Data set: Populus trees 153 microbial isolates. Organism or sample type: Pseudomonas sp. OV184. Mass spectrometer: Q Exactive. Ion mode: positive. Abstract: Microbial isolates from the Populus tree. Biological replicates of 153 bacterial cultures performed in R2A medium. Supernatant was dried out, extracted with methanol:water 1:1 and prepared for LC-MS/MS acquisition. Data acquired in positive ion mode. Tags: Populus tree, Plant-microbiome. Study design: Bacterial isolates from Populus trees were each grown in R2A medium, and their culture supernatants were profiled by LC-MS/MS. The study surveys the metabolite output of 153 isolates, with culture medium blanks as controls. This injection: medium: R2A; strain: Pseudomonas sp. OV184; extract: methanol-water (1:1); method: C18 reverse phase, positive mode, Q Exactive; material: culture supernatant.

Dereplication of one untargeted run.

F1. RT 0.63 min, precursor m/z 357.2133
strong (>30%): 129.102 183.149 [C10H19N2O+] 240.134 [C11H18N3O3+] 357.214 [C16H29N4O5+ (precursor)] 211.144 [C11H19N2O2+] 244.129 [C10H18N3O4+]
medium (5-30%): 222.124 [C11H16N3O2+] 258.145 [C11H20N3O4+ (loss of C5H9NO)] 245.113 [C10H17N2O5+] 153.139 [C9H17N2+] 209.129 [C11H17N2O2+] 181.134 [C10H17N2O+] 147.113 [C6H15N2O2+] 261.145 [C11H21N2O5+ (loss of C5H8N2)] 130.086 [C6H12NO2+] 211.108 [C10H15N2O3+] 223.108 [C11H15N2O3+] 259.129 [C11H19N2O5+ (loss of C5H10N2)] 147.077 [C5H11N2O3+] 141.102 [C7H13N2O+] 339.203 [C16H27N4O4+ (loss of H2O)]
weak (<5%): 130.050 [C5H8NO3+]
What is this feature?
C16H29N4O5+; most likely C16H28N4O5 as [M+H]+. No structure assigned. Estimated probability 0.73.

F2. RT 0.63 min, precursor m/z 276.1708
strong (>30%): 259.144 [C15H19N2O2+ (loss of NH3)] 276.171 [C15H22N3O2+ (precursor)]
medium (5-30%): 231.149 [C14H19N2O+ (loss of CH3NO)] 260.148 129.102 175.087 [C10H11N2O+] 203.081 [C11H11N2O2+ (loss of C4H11N)]
weak (<5%): 120.081 138.055 [C7H8NO2+] 235.108
Best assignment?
C15H22N3O2+; most likely C15H21N3O2 as [M+H]+. No structure assigned. Estimated probability 0.72.
Possible structures for C15H21N3O2 [M+H]+ (probability): 3-(4-aminobutyl)-6-benzylpiperazine-2,5-dione, NCCCCC1NC(=O)C(Cc2ccccc2)NC1=O (0.39); not listed (0.61)

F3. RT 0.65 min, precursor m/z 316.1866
strong (>30%): 203.103 [C8H15N2O4+]
medium (5-30%): 183.149 [C10H19N2O+] 211.144 [C11H19N2O2+] 116.071 [C5H10NO2+] 316.185 [C14H26N3O5+ (precursor)] 129.102 217.130 185.092 [C8H13N2O3+] 173.129 [C8H17N2O2+] 199.071 [C8H11N2O4+] 199.144 [C10H19N2O2+]
weak (<5%): 215.139 [C10H19N2O3+] 204.106 201.123 [C9H17N2O3+] 199.108 219.134 298.176 229.119 171.113 157.097
Annotation?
C14H26N3O5+; most likely C14H25N3O5 as [M+H]+. No structure assigned. Estimated probability 1.00.
